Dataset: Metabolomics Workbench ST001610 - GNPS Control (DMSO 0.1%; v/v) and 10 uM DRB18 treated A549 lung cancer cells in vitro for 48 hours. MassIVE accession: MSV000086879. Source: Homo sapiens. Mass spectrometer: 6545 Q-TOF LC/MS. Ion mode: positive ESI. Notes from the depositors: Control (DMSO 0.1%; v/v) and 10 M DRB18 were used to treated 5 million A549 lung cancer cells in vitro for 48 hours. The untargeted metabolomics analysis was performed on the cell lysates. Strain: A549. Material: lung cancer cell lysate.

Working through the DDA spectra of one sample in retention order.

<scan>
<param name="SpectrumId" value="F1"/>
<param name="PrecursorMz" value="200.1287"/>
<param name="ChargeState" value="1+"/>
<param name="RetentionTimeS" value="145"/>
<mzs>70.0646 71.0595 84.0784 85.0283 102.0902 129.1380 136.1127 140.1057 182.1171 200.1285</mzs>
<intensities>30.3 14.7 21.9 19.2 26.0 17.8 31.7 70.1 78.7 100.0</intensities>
<ion>"C4H8N+" "" "" "C4H5O2+" "C5H12NO+ loss of C5H6O2" "" "C9H14N+ loss of CH2O2 + H2O" "" "C10H16NO2+ loss of H2O" "C10H18NO3+ precursor"</ion>
</scan>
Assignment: Composition C10H18NO3+; not identified further. (p = 0.99)

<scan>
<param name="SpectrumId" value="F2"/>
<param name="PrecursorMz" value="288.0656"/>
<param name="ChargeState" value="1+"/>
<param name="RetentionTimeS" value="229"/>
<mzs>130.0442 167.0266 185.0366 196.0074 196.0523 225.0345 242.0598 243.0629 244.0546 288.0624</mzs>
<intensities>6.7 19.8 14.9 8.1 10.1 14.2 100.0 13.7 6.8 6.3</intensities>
<ion>"" "C7H7N2OS+" "C7H9N2O2S+" "" "" "" "C9H12N3O3S+ loss of CH2O2" "" "" "C10H14N3O5S+ precursor"</ion>
</scan>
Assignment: C10H14N3O5S+; most likely C10H13N3O5S as [M+H]+. No structure assigned. Class: Carboxylic acids and derivatives. (p = 0.95).
Ranked candidates for C10H13N3O5S [M+H]+: NC(CCc1nc(C(=O)NCC(=O)O)cs1)C(=O)O, p=0.34 | something else, p=0.66

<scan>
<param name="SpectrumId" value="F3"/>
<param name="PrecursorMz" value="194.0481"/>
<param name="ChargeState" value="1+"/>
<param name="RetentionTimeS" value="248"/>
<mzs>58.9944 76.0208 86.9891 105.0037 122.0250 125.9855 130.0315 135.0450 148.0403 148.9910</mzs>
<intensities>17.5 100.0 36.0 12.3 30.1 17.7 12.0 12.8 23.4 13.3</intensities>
<ion>"C2H3S+" "C2H6NS+" "C3H3OS+" "" "" "CH4NO4S+ loss of C5H8" "C5H8NOS+ loss of CH2O2 + H2O" "" "" "C4H5O4S+ loss of C2H7N"</ion>
</scan>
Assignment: C6H12NO4S+; most likely C6H11NO4S as [M+H]+. No structure assigned. Class: Carboxylic acids and derivatives. (p = 0.94).
Ranked candidates for C6H11NO4S [M+H]+: O=C(CCO)NC(CS)C(=O)O, p=0.27 | Lactoylcysteine, CC(O)C(=O)NC(CS)C(=O)O, p=0.27 | 2-amino-3-(2-hydroxypropanoylsulfanyl)propanoic acid, CC(O)C(=O)SCC(N)C(=O)O, p=0.03 | something else, p=0.43

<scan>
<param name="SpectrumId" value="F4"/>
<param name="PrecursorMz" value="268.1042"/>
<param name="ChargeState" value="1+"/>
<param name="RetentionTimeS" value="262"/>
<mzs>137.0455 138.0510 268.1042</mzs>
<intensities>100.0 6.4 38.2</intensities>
<ion>"C5H5N4O+" "" "C10H14N5O4+ precursor"</ion>
</scan>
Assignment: C10H14N5O4+; most likely C10H13N5O4 as [M+H]+. No structure assigned. Class: Purine nucleosides. (p = 0.97)

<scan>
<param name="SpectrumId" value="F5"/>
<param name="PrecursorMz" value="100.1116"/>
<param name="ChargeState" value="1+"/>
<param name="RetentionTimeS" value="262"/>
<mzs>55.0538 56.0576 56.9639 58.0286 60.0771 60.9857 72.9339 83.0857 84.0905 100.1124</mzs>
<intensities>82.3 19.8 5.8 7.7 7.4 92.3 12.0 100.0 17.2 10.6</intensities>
<ion>"C4H7+ loss of C2H7N" "" "" "" "" "" "" "C6H11+ loss of NH3" "" "C6H14N+ precursor"</ion>
</scan>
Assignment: Composition C6H14N+; not identified further. (p = 0.92)

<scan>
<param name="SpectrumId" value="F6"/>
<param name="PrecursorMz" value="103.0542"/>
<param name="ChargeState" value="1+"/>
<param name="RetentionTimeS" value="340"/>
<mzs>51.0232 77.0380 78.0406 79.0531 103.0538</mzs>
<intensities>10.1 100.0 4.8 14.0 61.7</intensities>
<ion>"C4H3+ loss of C4H4" "C6H5+ loss of C2H2" "" "" "C8H7+ precursor"</ion>
</scan>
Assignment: Composition C8H7+; not identified further. (p = 0.91)

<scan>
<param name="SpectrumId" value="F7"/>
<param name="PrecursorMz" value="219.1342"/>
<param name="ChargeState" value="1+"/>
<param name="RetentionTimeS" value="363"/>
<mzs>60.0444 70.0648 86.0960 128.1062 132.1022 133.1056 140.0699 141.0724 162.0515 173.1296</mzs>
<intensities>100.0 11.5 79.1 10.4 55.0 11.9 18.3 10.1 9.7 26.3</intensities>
<ion>"C2H6NO+" "C4H8N+" "C5H12N+" "C7H14NO+ loss of C2H5NO3" "C6H14NO2+ loss of C3H5NO2" "" "" "" "" ""</ion>
</scan>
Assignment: Formula C9H18N2O4, ion [M+H]+. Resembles Serylleucine (O=C(NC(CC(C)C)C(=O)O)C(N)CO) but not peak for peak; possibly an isomer. Ambiguous: Ser-Ile (CCC(C)C(NC(=O)C(N)CO)C(=O)O) fits too. Class: Carboxylic acids and derivatives.

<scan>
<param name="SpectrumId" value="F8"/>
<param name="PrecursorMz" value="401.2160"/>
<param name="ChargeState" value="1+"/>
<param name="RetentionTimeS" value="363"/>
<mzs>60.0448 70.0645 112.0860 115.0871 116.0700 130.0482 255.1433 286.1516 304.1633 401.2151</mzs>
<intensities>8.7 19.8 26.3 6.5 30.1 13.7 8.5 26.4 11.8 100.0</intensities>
<ion>"C2H6NO+" "C4H8N+" "C5H10N3+" "C5H11N2O+" "C5H10NO2+" "" "C11H19N4O3+" "C11H20N5O4+" "" "C16H29N6O6+ precursor"</ion>
</scan>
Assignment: C16H29N6O6+; most likely C16H28N6O6 as [M+H]+. No structure assigned. Class: Polypeptides. (p = 0.93)

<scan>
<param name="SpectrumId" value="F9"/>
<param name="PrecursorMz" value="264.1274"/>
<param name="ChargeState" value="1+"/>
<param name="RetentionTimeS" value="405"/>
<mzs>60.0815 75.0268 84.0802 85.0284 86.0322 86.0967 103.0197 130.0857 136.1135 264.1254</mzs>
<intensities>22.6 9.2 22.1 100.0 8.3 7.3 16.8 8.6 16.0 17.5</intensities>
<ion>"C3H10N+" "C3H7S+" "C5H10N+" "C4H5O2+" "" "C5H12N+" "" "C6H12NO2+" "" "C11H22NO4S+ precursor"</ion>
</scan>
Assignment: Composition C11H22NO4S+; not identified further. Class: Fatty Acyls. (p = 0.95).
Ranked candidates: C[N+](C)(C)CC(CC(=O)O)OC(=O)CCCS as [M]+, p=0.18 | CSCCC(=O)OC(CC(=O)[O-])C[N+](C)(C)C as [M+H]+, p=0.03 | something else, p=0.79

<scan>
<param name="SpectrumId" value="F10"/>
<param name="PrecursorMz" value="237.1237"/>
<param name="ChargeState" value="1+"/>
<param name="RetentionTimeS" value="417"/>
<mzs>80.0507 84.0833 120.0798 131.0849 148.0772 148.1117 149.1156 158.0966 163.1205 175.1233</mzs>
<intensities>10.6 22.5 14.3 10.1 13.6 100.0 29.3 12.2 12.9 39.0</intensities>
<ion>"" "" "C8H10N+" "C10H11+" "" "C10H14N+ loss of C2H3NO3" "" "C11H12N+ loss of CH5NO3" "" "C11H15N2+ loss of CH2O3"</ion>
</scan>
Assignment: Composition C12H17N2O3+; not identified further. (p = 0.99)

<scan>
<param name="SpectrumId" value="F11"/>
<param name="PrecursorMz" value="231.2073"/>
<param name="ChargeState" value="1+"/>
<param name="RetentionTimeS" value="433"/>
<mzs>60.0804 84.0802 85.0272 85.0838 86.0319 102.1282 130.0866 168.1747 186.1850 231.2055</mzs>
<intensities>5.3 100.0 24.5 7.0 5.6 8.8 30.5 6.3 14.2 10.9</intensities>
<ion>"C3H10N+" "C5H10N+" "" "" "" "C6H16N+" "C6H12NO2+" "C11H22N+ loss of CH5NO2" "C11H24NO+ loss of CH3NO" "C12H27N2O2+ precursor"</ion>
</scan>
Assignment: C12H27N2O2+; most likely C12H26N2O2 as [M+H]+. No structure assigned. Class: Carboxylic acids and derivatives. (p = 0.95).
Ranked candidates for C12H26N2O2 [M+H]+: 2-amino-6-(dipropylamino)hexanoic acid, CCCN(CCC)CCCCC(N)C(=O)O, p=0.21 | 2-amino-6-(hexylamino)hexanoic acid, CCCCCCNCCCCC(N)C(=O)O, p=0.19 | something else, p=0.60

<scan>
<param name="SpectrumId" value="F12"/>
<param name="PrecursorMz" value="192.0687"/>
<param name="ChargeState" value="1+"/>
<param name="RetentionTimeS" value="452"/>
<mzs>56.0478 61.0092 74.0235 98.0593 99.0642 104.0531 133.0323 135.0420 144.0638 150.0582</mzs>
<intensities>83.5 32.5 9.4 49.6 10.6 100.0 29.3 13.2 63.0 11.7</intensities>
<ion>"" "" "C2H4NO2+" "C5H8NO+ loss of C2H6O2S" "" "C4H10NS+ loss of C3H4O3" "C5H9O2S+ loss of C2H5NO" "" "" "C5H12NO2S+ loss of C2H2O"</ion>
</scan>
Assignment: N-acetyl-dl-methionine, C7H13NO3S, [M+H]+, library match (level 2). SMILES CSCCC(NC(C)=O)C(=O)O Could also be CCCC(=O)NC(CS)C(=O)O. Belongs to Carboxylic acids and derivatives.
